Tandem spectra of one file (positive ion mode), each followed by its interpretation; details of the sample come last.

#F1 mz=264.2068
strong (>30%): 95.0604 [C5H7N2+ (loss of C10H19NO)] 112.0870 [C5H10N3+ (loss of C10H16O)] 264.2066 [C15H26N3O+ precursor]
medium (5-30%): 96.0636 246.1962 [C15H24N3+ (loss of H2O)]
weak (<5%): 113.0903
Call: C15H26N3O+; most likely C15H25N3O as [M+H]+. No structure assigned. Likely class: Fatty Acyls. RT 200 s.

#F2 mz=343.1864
strong (>30%): 55.0548 [C4H7+] 57.0704 [C4H9+] 83.0865 [C6H11+] 98.9843 [H4O4P+] 101.0972 [C6H13O+] 125.0015 143.0126 243.1029
medium (5-30%): 55.0188 [C3H3O+] 88.9992 89.0603 [C4H9O2+] 95.0859 [C7H11+] 107.0871 109.1022 [C8H13+] 135.1182 160.0446 184.0757 199.0761 244.1071 278.7652
Call: C14H32O7P+; most likely C14H31O7P as [M+H]+. No structure assigned. Likely class: Organic phosphoric acids and derivatives. RT 250 s.
Possible structures for C14H31O7P [M+H]+ (probability): bis(2-butoxyethyl) 2-hydroxyethyl phosphate, CCCCOCCOP(=O)(OCCO)OCCOCCCC (30%) | CCCCOCCOCCOP(=O)(O)OCCOCCCC (in silico) (11%) | not listed (59%)

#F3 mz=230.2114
strong (>30%): 69.0702 [C5H9+ (loss of C8H19NO2)] 81.0699 [C6H9+ (loss of C7H19NO2)] 83.0856 [C6H11+ (loss of C7H17NO2)] 95.0856 [C7H11+ (loss of C6H17NO2)] 97.1012 [C7H13+ (loss of C6H15NO2)] 121.1013 [C9H13+ (loss of C4H15NO2)] 135.1170 [C10H15+ (loss of C3H13NO2)] 177.1639 [C13H21+ (loss of 2 H2O + NH3)] 195.1745 [C13H23O+ (loss of H2O + NH3)]
medium (5-30%): 55.0547 [C4H7+ (loss of C9H21NO2)] 57.0703 [C4H9+ (loss of C9H19NO2)] 67.0550 [C5H7+ (loss of C8H21NO2)] 71.0863 [C5H11+ (loss of C8H17NO2)] 85.1020 [C6H13+ (loss of C7H15NO2)] 93.0707 [C7H9+ (loss of C6H19NO2)] 97.0649 [C6H9O+ (loss of C7H19NO)] 100.0765 [C5H10NO+ (loss of C8H18O)] 107.0855 [C8H11+ (loss of C5H17NO2)] 109.1023 [C8H13+ (loss of C5H15NO2)] 111.0807 [C7H11O+ (loss of C6H17NO)] 111.1181 115.0762 [C6H11O2+ (loss of C7H17N)] 123.1180 [C9H15+ (loss of C4H13NO2)] 125.0978 137.1340 139.1136 178.1701 192.9139 196.1796 212.2042 230.2146
weak (<5%): 79.0550 [C6H7+ (loss of C7H21NO2)] 98.1055 99.0811 [C6H11O+ (loss of C7H17NO)] 114.0921 [C6H12NO+ (loss of C7H16O)] 153.1288
Call: The ion is C13H28NO2+. RT 233 s.

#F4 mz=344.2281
strong (>30%): 89.0597 [C4H9O2+] 133.0861 [C6H13O3+] 327.2011 [C14H31O8+ (loss of NH3)]
medium (5-30%): 70.0654 72.0810 86.0965 90.0630 116.0708 129.1024 134.0895 177.1124 [C8H17O4+ (loss of C6H17NO4)] 186.1237 328.2048
weak (<5%): 84.0452 84.0816 87.0449 107.0715 214.1222 229.1212 239.1526 283.1777
Call: The ion is C14H34NO8+. Likely class: Organooxygen compounds. RT 110 s.

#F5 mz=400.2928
strong (>30%): 59.0496 [C3H7O+] 89.0598 [C4H9O2+] 103.0755 [C5H11O2+] 133.0862 [C6H13O3+] 147.1020 [C7H15O3+]
medium (5-30%): 57.0343 [C3H5O+] 70.0661 72.0818 86.0967 87.0447 [C4H7O2+] 90.0635 101.0598 [C5H9O2+] 120.0823 161.1198 [C11H15N+•] 191.1305 [C12H17NO+•] 205.1469 [C13H19NO+•] 383.2723
weak (<5%): 55.0550 60.0451 71.0862 80.0552 85.0653 87.0816 97.0663 101.0551 104.0794 107.0711 111.0457 115.0767 117.0922 [C6H13O2+] 123.0818 132.0157 147.0674 148.1067 169.0878 384.2719
Call: The ion is C18H42NO8+. Likely class: Organooxygen compounds. RT 170 s.

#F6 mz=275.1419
strong (>30%): 132.0116 [C4H6NO2S+ (loss of C8H17NO)] 154.1227 [C9H16NO+ (loss of C3H7NO2S)] 212.1106 [C11H18NOS+ (loss of CH5NO2)] 275.1418 [C12H23N2O3S+ precursor]
medium (5-30%): 70.0661 [C4H8N+] 86.0059 [C3H4NS+ (loss of C9H19NO3)] 86.0965 [C5H12N+ (loss of C7H11NO3S)] 93.0708 [C7H9+ (loss of C5H14N2O3S)] 97.0108 [C5H5S+ (loss of C7H18N2O3)] 109.1025 120.0822 135.0824 137.0980 151.0578 [C9H11S+ (loss of C3H12N2O3)] 169.0685 [C9H13OS+ (loss of C3H10N2O2)] 177.0758 191.0619 195.0844 [C11H15OS+ (loss of CH8N2O2)] 229.1366 [C11H21N2OS+ (loss of CH2O2)] 230.1208 [C11H20NO2S+ (loss of CH3NO)] 249.1009 258.1151 [C12H20NO3S+ (loss of NH3)] 259.1219
weak (<5%): 67.0549 [C5H7+] 72.0816 [C4H10N+] 76.0220 [C2H6NS+ (loss of C10H17NO3)] 84.0816 [C5H10N+ (loss of C7H13NO3S)] 88.0402 [C3H6NO2+ (loss of C9H17NOS)] 125.0432 141.0747 151.0290 152.1089 171.1512 186.0968 213.1162 234.9554
Call: C12H23N2O3S+; most likely C12H22N2O3S as [M+H]+. No structure assigned. Likely class: Carboxylic acids and derivatives. RT 114 s.
Possible structures for C12H22N2O3S [M+H]+ (probability): NC(=O)CCCCCCCC1NC(C(=O)O)CS1 (in silico) (13%) | not listed (87%)

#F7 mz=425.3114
strong (>30%): 59.0496 [C3H7O+]
medium (5-30%): 57.0343 [C3H5O+] 117.0911 [C6H13O2+] 175.1353
weak (<5%): 60.0533 89.0602 [C4H9O2+] 109.0947 115.0767 118.0953 123.0814 [C8H11O+] 133.0870
Call: Level 2: PPG (7) | C21H44O8 | [M+H]+ | CC(O)COC(C)COC(C)COC(C)COC(C)COC(C)COC(C)CO. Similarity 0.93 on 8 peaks. RT 220 s.

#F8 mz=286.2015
strong (>30%): 85.0285 [C4H5O2+] 286.2007 [C15H28NO4+ precursor]
medium (5-30%): 60.0813 [C3H10N+] 86.0328 125.0964 [C8H13O+ (loss of C7H15NO3)] 143.1070 [C8H15O2+ (loss of C7H13NO2)] 210.1858 [C13H24NO+ (loss of C2H4O3)] 227.1280 [C12H19O4+ (loss of C3H9N)]
weak (<5%): 270.1917
Call: The ion is C15H28NO4+. Likely class: Fatty Acyls. RT 193 s.

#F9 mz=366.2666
strong (>30%): 88.0758 [C4H10NO+] 366.2646 [C21H36NO4+ precursor]
medium (5-30%): 70.0660 [C4H8N+] 106.0873 [C4H12NO2+] 219.1747 [C15H23O+ (loss of C6H13NO3)] 310.2030 [C17H28NO4+ (loss of C4H8)]
weak (<5%): 81.0711 89.0799 90.9773 140.0694 220.1802
Call: C21H36NO4+; most likely C21H35NO4 as [M+H]+. No structure assigned. RT 246 s.
Possible structures for C21H35NO4 [M+H]+ (probability): CC(C)(C)c1cc(CCC(=O)N(CCO)CCO)cc(C(C)(C)C)c1O (17%) | CC(C)(C)c1cc(CCC(=O)OCCNCCO)cc(C(C)(C)C)c1O (in silico) (13%) | not listed (70%)

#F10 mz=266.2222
strong (>30%): 95.0604 [C5H7N2+ (loss of C10H21NO)] 112.0870 [C5H10N3+ (loss of C10H18O)] 266.2222 [C15H28N3O+ precursor]
medium (5-30%): 96.0636 248.2121 [C15H26N3+ (loss of H2O)]
weak (<5%): 113.0905
Call: C15H28N3O+; most likely C15H27N3O as [M+H]+. No structure assigned. Likely class: Fatty Acyls. RT 217 s.

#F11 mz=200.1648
strong (>30%): 67.0546 [C5H7+ (loss of C6H15NO2)] 74.0966 [C4H12N+ (loss of C7H10O2)] 81.0700 [C6H9+ (loss of C5H13NO2)] 85.0649 [C5H9O+ (loss of C6H13NO)] 95.0855 [C7H11+ (loss of C4H11NO2)] 128.9510 131.9743 146.9614 147.1170 [C11H15+ (loss of 2 H2O + NH3)] 165.1277 [C11H17O+ (loss of H2O + NH3)]
medium (5-30%): 55.0551 [C4H7+ (loss of C7H15NO2)] 69.0702 [C5H9+ (loss of C6H13NO2)] 71.0501 [C4H7O+ (loss of C7H15NO)] 83.0864 [C6H11+ (loss of C5H11NO2)] 91.0549 [C7H7+ (loss of C4H15NO2)] 97.0656 [C6H9O+ (loss of C5H13NO)] 99.0812 [C6H11O+ (loss of C5H11NO)] 100.0756 [C5H10NO+ (loss of C6H12O)] 105.0708 [C8H9+ (loss of C3H13NO2)] 107.0865 [C8H11+ (loss of C3H11NO2)] 114.0565 119.0870 121.1027 123.1182 125.9628 135.9473 148.1218 149.9851 153.9584 155.9766 158.9611 159.9707 176.9834 177.9580 177.9819 183.1414
Call: The ion is C11H22NO2+. RT 197 s.
Possible structures for C11H21NO2 [M+H]+ (probability): 10-oxoundecanamide, CC(=O)CCCCCCCCC(N)=O (15%) | 11-oxoundecanamide, NC(=O)CCCCCCCCCC=O (8%) | not listed (77%)

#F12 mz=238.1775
strong (>30%): 238.1776 [C12H25NNaO2+ precursor]
medium (5-30%): 123.0805 [C8H11O+ (loss of C4H14NNaO)]
weak (<5%): 57.0707 73.0250 81.0706 [C6H9+ (loss of C6H16NNaO2)] 91.9252 101.0605 [C5H9O2+ (loss of C7H16NNa)] 108.9446 121.1027 143.9540 145.1029 156.0395 163.1136 170.8762 172.9542 181.1249 195.0573 214.0291 221.1557
Call: The ion is C12H25NNaO2+. Another ion of the same compound would help confirm this. RT 212 s.

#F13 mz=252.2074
strong (>30%): 95.0604 [C5H7N2+ (loss of C9H19NO)] 112.0870 [C5H10N3+ (loss of C9H16O)] 252.2069 [C14H26N3O+ precursor]
medium (5-30%): 234.1970 [C14H24N3+ (loss of H2O)]
weak (<5%): 57.0706 71.0862 96.0643 113.0915 197.1193
Call: C14H26N3O+; most likely C14H25N3O as [M+H]+. No structure assigned. RT 199 s.

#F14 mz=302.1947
strong (>30%): 81.0701 [C6H9+] 99.0805 [C6H11O+] 302.1954 [C15H28NO5+ precursor]
medium (5-30%): 60.0816 [C3H10N+] 70.0660 [C4H8N+] 72.0817 [C4H10N+] 84.0814 [C5H10N+] 85.0286 [C4H5O2+] 86.0974 [C5H12N+] 120.0822 129.1037 188.0740 205.0992 243.1245 [C12H19O5+ (loss of C3H9N)]
weak (<5%): 61.0647 73.0850 74.0320 84.0450 110.0722 132.1037 136.0636 144.1035 145.0509 146.0655 159.1031
Call: The ion is C15H28NO5+. RT 124 s.

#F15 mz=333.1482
strong (>30%): 137.0964 [C9H13O+ (loss of C5H12N2O4S)] 212.1106 [C11H18NOS+ (loss of C3H7NO4)] 230.1234 333.1476 [C14H25N2O5S+ precursor]
medium (5-30%): 67.0551 [C5H7+] 69.0706 [C5H9+] 86.0060 [C3H4NS+] 89.0606 [C4H9O2+] 93.0709 [C7H9+] 95.0865 [C7H11+] 97.0117 [C5H5S+] 109.1014 [C8H13+] 116.0166 [C4H6NOS+] 119.0857 [C9H11+] 130.0519 144.0134 154.1228 [C9H16NO+ (loss of C5H9NO4S)] 162.0242 169.0684 [C9H13OS+ (loss of C5H12N2O4)] 172.1332 [C9H18NO2+ (loss of C5H7NO3S)] 184.1360 195.0844 [C11H15OS+ (loss of C3H10N2O4)] 213.1145 230.1421 [C14H18N2O+•] 231.1269 240.1052 [C12H18NO2S+ (loss of C2H7NO3)] 298.1094 [C14H20NO4S+ (loss of H2O + NH3)] 315.1416
weak (<5%): 70.0657 [C4H8N+] 84.0449 [C4H6NO+] 86.0971 [C5H12N+] 97.0659 [C6H9O+] 189.0366 [C11H9OS+ (loss of C3H16N2O4)] 231.1452 241.1116 [C9H21O5S+ (loss of C5H4N2)] 299.1167
Call: C14H25N2O5S+; most likely C14H24N2O5S as [M+H]+. No structure assigned. Likely class: Carboxylic acids and derivatives. RT 156 s.
Possible structures for C14H24N2O5S [M+H]+ (probability): O=C(O)CCCCCCCC1NC(C(=O)NCC(=O)O)CS1 (in silico) (17%) | not listed (83%)

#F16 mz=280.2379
strong (>30%): 95.0604 [C5H7N2+ (loss of C11H23NO)] 112.0870 [C5H10N3+ (loss of C11H20O)] 280.2377 [C16H30N3O+ precursor]
medium (5-30%): 96.0635 262.2273 [C16H28N3+ (loss of H2O)]
weak (<5%): 113.0905
Call: C16H30N3O+; most likely C16H29N3O as [M+H]+. No structure assigned. RT 234 s.

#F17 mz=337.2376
strong (>30%): 87.0441 [C4H7O2+] 283.2051 [C20H27O+ (loss of 3 H2O)] 301.2155 [C20H29O2+ (loss of 2 H2O)]
medium (5-30%): 57.0708 [C4H9+] 67.0546 [C5H7+] 79.0544 [C6H7+] 81.0701 [C6H9+] 91.0551 [C7H7+] 93.0700 [C7H9+] 95.0854 [C7H11+] 97.0659 [C6H9O+] 105.0700 [C8H9+] 115.0391 [C5H7O3+] 117.0712 119.0871 121.1012 [C9H13+] 129.0715 131.0857 [C10H11+] 133.1015 [C10H13+] 135.1172 [C10H15+] 143.0877 145.1014 [C11H13+ (loss of C9H20O4)] 149.0982 157.1033 171.1192 175.1147 185.0993 187.1150 199.1151 241.1989 257.1896 [C18H25O+ (loss of C2H8O3)] 259.2054 [C18H27O+ (loss of C2H6O3)] 265.2203 275.2002 [C18H27O2+ (loss of C2H6O2)] 302.2188 319.2264 [C20H31O3+ (loss of H2O)]
Call: The ion is C20H33O4+. RT 232 s.
Possible structures (probability): dinoprost, CCCCCC(O)C=CC1C(O)CC(O)C1CC=CCCCC(=O)O as [M+H-H2O]+ (30%) | PGB1, CCCCCC(O)C=CC1=C(CCCCCCC(=O)O)C(=O)CC1 as [M+H]+ (26%) | Prostaglandin F2-alpha 1,11-lactone, CCCCCC(O)C=CC1C2CC(O)C1CC=CCCCC(=O)O2 as [M+H]+ (4%) | not listed (40%)

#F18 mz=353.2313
strong (>30%): 83.0501 [C5H7O+] 93.0709 [C7H9+] 101.0597 [C5H9O2+] 111.0442 [C6H7O2+] 129.0549 [C6H9O3+] 147.0674 181.0858 [C10H13O3+ (loss of C10H20O2)] 189.1667
medium (5-30%): 55.0551 [C4H7+] 59.0498 [C3H7O+] 67.0551 [C5H7+] 69.0705 [C5H9+] 71.0863 [C5H11+] 79.0554 [C6H7+] 81.0709 [C6H9+] 91.0551 [C7H7+] 95.0860 [C7H11+] 97.0654 [C6H9O+] 99.0811 [C6H11O+] 117.0711 [C9H9+] 119.0869 121.0655 [C8H9O+] 123.0820 131.0711 [C6H11O3+] 133.1022 [C10H13+] 157.1029 173.1350 185.0986 191.1454 253.1982 293.1773 295.1543 [C16H23O5+ (loss of C4H10)] 308.9021 317.2151 325.7359 335.2267
Call: The ion is C20H33O5+. RT 203 s.

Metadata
Organism: Mus musculus
MS platform: Q-Exactive
Preparation in this study: Small molecules extracted from frozen mesenteric lymph nodes; analysed on a Q-Exactive mass spectrometer.
Sample metadata: material: mesenteric lymph node; medium: high-fat diet; treatment: room air control; latitude and longitude as deposited: 32.84 N, 117.26 W; time: 6 weeks; genotype: LDLR knockout
Dataset: Mouse Mesenteric Lymph Node Metabolites
